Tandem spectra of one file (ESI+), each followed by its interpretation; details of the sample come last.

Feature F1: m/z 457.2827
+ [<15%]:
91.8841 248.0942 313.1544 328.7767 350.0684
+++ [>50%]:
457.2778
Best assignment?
Not annotated. Elutes at 14.7 min.

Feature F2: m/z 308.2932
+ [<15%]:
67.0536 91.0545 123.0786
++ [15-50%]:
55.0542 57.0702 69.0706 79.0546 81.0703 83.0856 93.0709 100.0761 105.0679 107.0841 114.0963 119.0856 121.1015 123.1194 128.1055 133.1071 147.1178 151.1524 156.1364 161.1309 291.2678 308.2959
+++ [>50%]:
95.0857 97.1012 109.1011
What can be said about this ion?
Ion formula C20H38NO+; adduct and structure open. Estimated probability 0.98. Elutes at 9.8 min.
Peak formulas, by exact mass: m/z 308.2959 C20H38NO+ (precursor); m/z 291.2678 C20H35O+ (NH3 lost); m/z 121.1015 C9H13+ (C11H25NO lost); m/z 119.0856 C9H11+ (C11H27NO lost); m/z 109.1011 C8H13+ (C12H25NO lost); m/z 100.0761 C5H10NO+; m/z 97.1012 C7H13+; m/z 95.0857 C7H11+; m/z 91.0545 C7H7+; m/z 83.0856 C6H11+; m/z 81.0703 C6H9+; m/z 79.0546 C6H7+; m/z 69.0706 C5H9+; m/z 67.0536 C5H7+; m/z 57.0702 C4H9+; m/z 55.0542 C4H7+

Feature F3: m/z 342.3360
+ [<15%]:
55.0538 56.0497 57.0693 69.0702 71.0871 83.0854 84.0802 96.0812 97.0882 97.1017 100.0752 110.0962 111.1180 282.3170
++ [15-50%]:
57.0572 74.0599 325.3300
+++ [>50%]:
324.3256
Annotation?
C21H44NO2+; most likely C21H43NO2 as [M+H]+. No structure assigned. Estimated probability 0.99. Elutes at 10.5 min.
Peak formulas, by exact mass: m/z 324.3256 C21H42NO+ (H2O lost); m/z 110.0962 C7H12N+; m/z 97.1017 C7H13+; m/z 83.0854 C6H11+; m/z 74.0599 C3H8NO+; m/z 56.0497 C3H6N+

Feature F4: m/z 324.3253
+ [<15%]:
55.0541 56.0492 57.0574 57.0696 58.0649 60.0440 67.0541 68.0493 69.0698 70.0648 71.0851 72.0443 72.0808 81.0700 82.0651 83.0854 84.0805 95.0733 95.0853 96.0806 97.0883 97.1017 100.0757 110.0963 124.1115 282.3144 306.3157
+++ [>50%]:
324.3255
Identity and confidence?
Tentative composition C21H42NO+. Estimated probability 0.65. Elutes at 11.4 min.
Peak formulas, by exact mass: m/z 324.3255 C21H42NO+ (precursor); m/z 306.3157 C21H40N+ (H2O lost); m/z 282.3144 C19H40N+ (C2H2O lost); m/z 124.1115 C8H14N+; m/z 110.0963 C7H12N+; m/z 100.0757 C5H10NO+; m/z 97.1017 C7H13+; m/z 96.0806 C6H10N+; m/z 95.0853 C7H11+; m/z 84.0805 C5H10N+; m/z 83.0854 C6H11+; m/z 82.0651 C5H8N+; m/z 81.0700 C6H9+; m/z 72.0808 C4H10N+; m/z 72.0443 C3H6NO+; m/z 71.0851 C5H11+; m/z 70.0648 C4H8N+; m/z 69.0698 C5H9+; m/z 68.0493 C4H6N+; m/z 67.0541 C5H7+; m/z 60.0440 C2H6NO+; m/z 58.0649 C3H8N+; m/z 57.0696 C4H9+; m/z 56.0492 C3H6N+; m/z 55.0541 C4H7+

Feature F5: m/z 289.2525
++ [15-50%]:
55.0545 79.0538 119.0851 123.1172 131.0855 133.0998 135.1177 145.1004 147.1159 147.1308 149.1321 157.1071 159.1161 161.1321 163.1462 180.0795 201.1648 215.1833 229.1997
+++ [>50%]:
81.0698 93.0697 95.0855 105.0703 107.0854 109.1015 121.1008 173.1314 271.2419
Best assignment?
Ion formula C20H33O+; adduct and structure open. Estimated probability 1.00. Elutes at 10.0 min.
Peak formulas, by exact mass: m/z 271.2419 C20H31+ (H2O lost); m/z 201.1648 C15H21+ (C5H12O lost); m/z 173.1314 C13H17+ (C7H16O lost); m/z 161.1321 C12H17+ (C8H16O lost); m/z 159.1161 C12H15+ (C8H18O lost); m/z 149.1321 C11H17+ (C9H16O lost); m/z 147.1159 C11H15+ (C9H18O lost); m/z 145.1004 C11H13+ (C9H20O lost); m/z 135.1177 C10H15+ (C10H18O lost); m/z 131.0855 C10H11+ (C10H22O lost); m/z 123.1172 C9H15+ (C11H18O lost); m/z 121.1008 C9H13+ (C11H20O lost); m/z 119.0851 C9H11+ (C11H22O lost); m/z 109.1015 C8H13+ (C12H20O lost); m/z 107.0854 C8H11+ (C12H22O lost); m/z 105.0703 C8H9+ (C12H24O lost); m/z 95.0855 C7H11+ (C13H22O lost); m/z 93.0697 C7H9+ (C13H24O lost); m/z 81.0698 C6H9+; m/z 79.0538 C6H7+; m/z 55.0545 C4H7+

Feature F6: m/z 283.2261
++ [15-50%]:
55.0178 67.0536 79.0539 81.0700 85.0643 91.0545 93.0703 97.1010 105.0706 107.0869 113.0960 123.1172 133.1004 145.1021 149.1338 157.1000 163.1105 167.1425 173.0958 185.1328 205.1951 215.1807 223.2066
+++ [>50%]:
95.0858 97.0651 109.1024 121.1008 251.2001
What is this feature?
Ion formula C17H31O3+; adduct and structure open. Estimated probability 0.99. Elutes at 10.2 min.
Peak formulas, by exact mass: m/z 251.2001 C16H27O2+ (CH4O lost); m/z 223.2066 C15H27O+ (C2H4O2 lost); m/z 205.1951 C15H25+ (C2H6O3 lost); m/z 185.1328 C14H17+ (C3H14O3 lost); m/z 167.1425 C11H19O+ (C6H12O2 lost); m/z 145.1021 C11H13+ (C6H18O3 lost); m/z 133.1004 C10H13+ (C7H18O3 lost); m/z 123.1172 C9H15+ (C8H16O3 lost); m/z 121.1008 C9H13+ (C8H18O3 lost); m/z 113.0960 C7H13O+ (C10H18O2 lost); m/z 105.0706 C8H9+ (C9H22O3 lost); m/z 97.1010 C7H13+ (C10H18O3 lost); m/z 97.0651 C6H9O+ (C11H22O2 lost); m/z 95.0858 C7H11+ (C10H20O3 lost); m/z 93.0703 C7H9+ (C10H22O3 lost); m/z 91.0545 C7H7+ (C10H24O3 lost); m/z 85.0643 C5H9O+ (C12H22O2 lost); m/z 81.0700 C6H9+; m/z 79.0539 C6H7+; m/z 67.0536 C5H7+; m/z 55.0178 C3H3O+

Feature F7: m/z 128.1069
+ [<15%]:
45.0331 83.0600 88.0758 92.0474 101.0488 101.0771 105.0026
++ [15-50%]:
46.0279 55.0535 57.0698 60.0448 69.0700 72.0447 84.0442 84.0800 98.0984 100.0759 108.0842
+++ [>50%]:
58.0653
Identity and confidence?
Ion formula C7H14NO+; adduct and structure open. Estimated probability 0.97. Elutes at 13.1 min.
Peak formulas, by exact mass: m/z 100.0759 C5H10NO+ (C2H4 lost); m/z 88.0758 C4H10NO+ (C3H4 lost); m/z 84.0800 C5H10N+ (C2H4O lost); m/z 84.0442 C4H6NO+ (C3H8 lost); m/z 72.0447 C3H6NO+ (C4H8 lost); m/z 69.0700 C5H9+ (C2H5NO lost); m/z 60.0448 C2H6NO+ (C5H8 lost); m/z 58.0653 C3H8N+ (C4H6O lost); m/z 57.0698 C4H9+ (C3H5NO lost); m/z 55.0535 C4H7+ (C3H7NO lost); m/z 46.0279 CH4NO+ (C6H10 lost); m/z 45.0331 C2H5O+ (C5H9N lost)

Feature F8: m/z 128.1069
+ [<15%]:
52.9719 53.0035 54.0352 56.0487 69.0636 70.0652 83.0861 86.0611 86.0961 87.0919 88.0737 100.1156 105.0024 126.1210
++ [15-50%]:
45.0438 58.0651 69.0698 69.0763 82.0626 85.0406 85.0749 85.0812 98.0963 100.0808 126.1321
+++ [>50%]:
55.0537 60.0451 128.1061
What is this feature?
Ion formula C7H14NO+; adduct and structure open. Estimated probability 0.98. Elutes at 16.0 min.
Ranked candidates for C7H15NO2 [M+H-H2O]+: 2-Aminoheptanoic acid, CCCCCC(N)C(=O)O, p=10%; not listed, p=90%
Peak formulas, by exact mass: m/z 128.1061 C7H14NO+ (precursor); m/z 98.0963 C6H12N+ (CH2O lost); m/z 86.0961 C5H12N+ (C2H2O lost); m/z 83.0861 C6H11+ (CH3NO lost); m/z 70.0652 C4H8N+ (C3H6O lost); m/z 69.0698 C5H9+ (C2H5NO lost); m/z 60.0451 C2H6NO+ (C5H8 lost); m/z 58.0651 C3H8N+ (C4H6O lost); m/z 56.0487 C3H6N+ (C4H8O lost); m/z 55.0537 C4H7+ (C3H7NO lost)

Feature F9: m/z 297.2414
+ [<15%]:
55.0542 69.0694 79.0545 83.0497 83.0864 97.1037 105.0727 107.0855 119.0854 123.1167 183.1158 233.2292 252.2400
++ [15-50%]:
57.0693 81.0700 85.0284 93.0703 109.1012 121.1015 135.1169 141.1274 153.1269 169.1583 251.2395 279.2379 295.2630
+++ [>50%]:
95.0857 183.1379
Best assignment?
Ion formula C18H33O3+; adduct and structure open. Estimated probability 1.00. Elutes at 9.9 min.
Peak formulas, by exact mass: m/z 183.1379 C11H19O2+ (C7H14O lost); m/z 169.1583 C11H21O+ (C7H12O2 lost); m/z 153.1269 C10H17O+ (C8H16O2 lost); m/z 141.1274 C9H17O+ (C9H16O2 lost); m/z 135.1169 C10H15+ (C8H18O3 lost); m/z 123.1167 C9H15+ (C9H18O3 lost); m/z 121.1015 C9H13+ (C9H20O3 lost); m/z 119.0854 C9H11+ (C9H22O3 lost); m/z 109.1012 C8H13+ (C10H20O3 lost); m/z 107.0855 C8H11+ (C10H22O3 lost); m/z 95.0857 C7H11+; m/z 93.0703 C7H9+; m/z 85.0284 C4H5O2+; m/z 83.0864 C6H11+; m/z 83.0497 C5H7O+; m/z 81.0700 C6H9+; m/z 79.0545 C6H7+; m/z 69.0694 C5H9+; m/z 57.0693 C4H9+; m/z 55.0542 C4H7+

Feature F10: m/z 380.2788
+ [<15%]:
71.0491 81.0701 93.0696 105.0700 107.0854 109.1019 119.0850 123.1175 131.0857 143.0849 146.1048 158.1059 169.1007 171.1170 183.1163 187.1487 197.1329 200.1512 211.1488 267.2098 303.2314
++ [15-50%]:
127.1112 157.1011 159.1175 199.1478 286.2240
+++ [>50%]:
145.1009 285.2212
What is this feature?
C22H38NO4+; most likely C22H34O4 as [M+NH4]+. No structure assigned. Estimated probability 0.99. Elutes at 9.7 min.
Peak formulas, by exact mass: m/z 303.2314 C20H31O2+ (C2H7NO2 lost); m/z 285.2212 C20H29O+ (C2H9NO3 lost); m/z 267.2098 C20H27+ (C2H11NO4 lost); m/z 199.1478 C15H19+ (C7H19NO4 lost); m/z 197.1329 C15H17+ (C7H21NO4 lost); m/z 187.1487 C14H19+ (C8H19NO4 lost); m/z 183.1163 C14H15+ (C8H23NO4 lost); m/z 171.1170 C13H15+; m/z 169.1007 C13H13+; m/z 159.1175 C12H15+; m/z 157.1011 C12H13+; m/z 145.1009 C11H13+; m/z 143.0849 C11H11+; m/z 131.0857 C10H11+; m/z 127.1112 C8H15O+; m/z 119.0850 C9H11+; m/z 109.1019 C8H13+; m/z 107.0854 C8H11+; m/z 105.0700 C8H9+; m/z 93.0696 C7H9+; m/z 71.0491 C4H7O+

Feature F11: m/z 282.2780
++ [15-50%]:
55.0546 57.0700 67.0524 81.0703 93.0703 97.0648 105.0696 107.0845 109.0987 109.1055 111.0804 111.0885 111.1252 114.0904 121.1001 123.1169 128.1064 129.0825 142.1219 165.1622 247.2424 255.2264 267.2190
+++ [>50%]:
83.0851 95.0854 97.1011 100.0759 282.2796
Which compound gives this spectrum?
Ion formula C18H36NO+; adduct and structure open. Estimated probability 0.99. Elutes at 10.8 min.
Peak formulas, by exact mass: m/z 282.2796 C18H36NO+ (precursor); m/z 247.2424 C18H31+ (H2O + NH3 lost); m/z 142.1219 C8H16NO+ (C10H20 lost); m/z 128.1064 C7H14NO+ (C11H22 lost); m/z 123.1169 C9H15+ (C9H21NO lost); m/z 114.0904 C6H12NO+ (C12H24 lost); m/z 111.0804 C7H11O+ (C11H25N lost); m/z 107.0845 C8H11+ (C10H25NO lost); m/z 105.0696 C8H9+ (C10H27NO lost); m/z 100.0759 C5H10NO+ (C13H26 lost); m/z 97.1011 C7H13+ (C11H23NO lost); m/z 97.0648 C6H9O+ (C12H27N lost); m/z 95.0854 C7H11+ (C11H25NO lost); m/z 93.0703 C7H9+ (C11H27NO lost); m/z 83.0851 C6H11+ (C12H25NO lost); m/z 81.0703 C6H9+; m/z 57.0700 C4H9+; m/z 55.0546 C4H7+

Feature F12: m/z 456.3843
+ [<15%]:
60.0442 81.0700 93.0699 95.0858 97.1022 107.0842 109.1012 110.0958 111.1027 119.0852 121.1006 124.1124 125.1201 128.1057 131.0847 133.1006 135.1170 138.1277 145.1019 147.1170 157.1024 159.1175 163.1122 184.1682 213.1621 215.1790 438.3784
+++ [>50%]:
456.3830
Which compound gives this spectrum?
Tentative composition C30H50NO2+. Estimated probability 0.84. Elutes at 10.5 min.
Peak formulas, by exact mass: m/z 456.3830 C30H50NO2+ (precursor); m/z 215.1790 C16H23+; m/z 163.1122 C11H15O+; m/z 159.1175 C12H15+; m/z 147.1170 C11H15+; m/z 145.1019 C11H13+; m/z 138.1277 C9H16N+; m/z 135.1170 C10H15+; m/z 133.1006 C10H13+; m/z 131.0847 C10H11+; m/z 124.1124 C8H14N+; m/z 121.1006 C9H13+; m/z 119.0852 C9H11+; m/z 110.0958 C7H12N+; m/z 109.1012 C8H13+; m/z 95.0858 C7H11+; m/z 93.0699 C7H9+; m/z 81.0700 C6H9+; m/z 60.0442 C2H6NO+

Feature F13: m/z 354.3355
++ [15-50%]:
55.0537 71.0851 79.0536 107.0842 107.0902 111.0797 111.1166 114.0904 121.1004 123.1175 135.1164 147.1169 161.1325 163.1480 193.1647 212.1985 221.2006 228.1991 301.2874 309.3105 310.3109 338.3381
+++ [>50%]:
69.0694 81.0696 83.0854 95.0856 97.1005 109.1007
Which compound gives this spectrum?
Ion formula C22H44NO2+; adduct and structure open. Estimated probability 0.91. Elutes at 10.7 min.
Peak formulas, by exact mass: m/z 310.3109 C20H40NO+ (C2H4O lost); m/z 301.2874 C22H37+ (2 H2O + NH3 lost); m/z 163.1480 C12H19+ (C10H25NO2 lost); m/z 161.1325 C12H17+ (C10H27NO2 lost); m/z 147.1169 C11H15+; m/z 135.1164 C10H15+; m/z 123.1175 C9H15+; m/z 121.1004 C9H13+; m/z 111.1166 C8H15+; m/z 111.0797 C7H11O+; m/z 109.1007 C8H13+; m/z 97.1005 C7H13+; m/z 95.0856 C7H11+; m/z 83.0854 C6H11+; m/z 81.0696 C6H9+; m/z 79.0536 C6H7+; m/z 71.0851 C5H11+; m/z 69.0694 C5H9+; m/z 55.0537 C4H7+

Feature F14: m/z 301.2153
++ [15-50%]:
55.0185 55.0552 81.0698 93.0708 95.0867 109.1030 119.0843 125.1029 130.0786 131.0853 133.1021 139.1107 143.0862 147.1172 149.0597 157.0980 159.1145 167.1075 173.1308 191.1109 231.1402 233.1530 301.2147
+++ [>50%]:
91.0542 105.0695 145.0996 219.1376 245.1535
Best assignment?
Ion formula C20H29O2+; adduct and structure open. Estimated probability 1.00. Elutes at 10.2 min.
Peak formulas, by exact mass: m/z 301.2147 C20H29O2+ (precursor); m/z 245.1535 C16H21O2+ (C4H8 lost); m/z 233.1530 C15H21O2+ (C5H8 lost); m/z 219.1376 C14H19O2+ (C6H10 lost); m/z 167.1075 C10H15O2+ (C10H14 lost); m/z 149.0597 C9H9O2+ (C11H20 lost); m/z 147.1172 C11H15+ (C9H14O2 lost); m/z 143.0862 C11H11+ (C9H18O2 lost); m/z 139.1107 C9H15O+ (C11H14O lost); m/z 133.1021 C10H13+ (C10H16O2 lost); m/z 131.0853 C10H11+ (C10H18O2 lost); m/z 130.0786 C10H10+•; m/z 105.0695 C8H9+ (C12H20O2 lost); m/z 93.0708 C7H9+; m/z 91.0542 C7H7+; m/z 81.0698 C6H9+; m/z 55.0552 C4H7+; m/z 55.0185 C3H3O+

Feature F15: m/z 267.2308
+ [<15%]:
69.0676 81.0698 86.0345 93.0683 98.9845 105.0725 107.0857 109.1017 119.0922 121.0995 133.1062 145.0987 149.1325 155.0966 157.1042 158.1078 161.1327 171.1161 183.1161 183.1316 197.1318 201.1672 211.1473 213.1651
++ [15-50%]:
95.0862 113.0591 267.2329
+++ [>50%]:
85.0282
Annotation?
Ion formula C17H31O2+; adduct and structure open. Estimated probability 0.97. Elutes at 9.5 min.
Ranked candidates for C17H30O2 [M+H]+: Hydroprene, CCOC(=O)C=C(C)C=CCC(C)CCCC(C)C, p=46%; CC(O)CCCC(C)C1CCC2C(=O)CCCC21C, p=11%; CC(C)(O)CCCCC1CCC2C(=O)CCCC12C, p=5%; not listed, p=38%
Peak formulas, by exact mass: m/z 267.2329 C17H31O2+ (precursor); m/z 149.1325 C11H17+ (C6H14O2 lost); m/z 113.0591 C6H9O2+ (C11H22 lost); m/z 109.1017 C8H13+ (C9H18O2 lost); m/z 107.0857 C8H11+ (C9H20O2 lost); m/z 95.0862 C7H11+ (C10H20O2 lost); m/z 85.0282 C4H5O2+ (C13H26 lost); m/z 81.0698 C6H9+ (C11H22O2 lost)

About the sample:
Organism: Dictyotales
MS platform: UHPLC-ESI-MS qTof
Study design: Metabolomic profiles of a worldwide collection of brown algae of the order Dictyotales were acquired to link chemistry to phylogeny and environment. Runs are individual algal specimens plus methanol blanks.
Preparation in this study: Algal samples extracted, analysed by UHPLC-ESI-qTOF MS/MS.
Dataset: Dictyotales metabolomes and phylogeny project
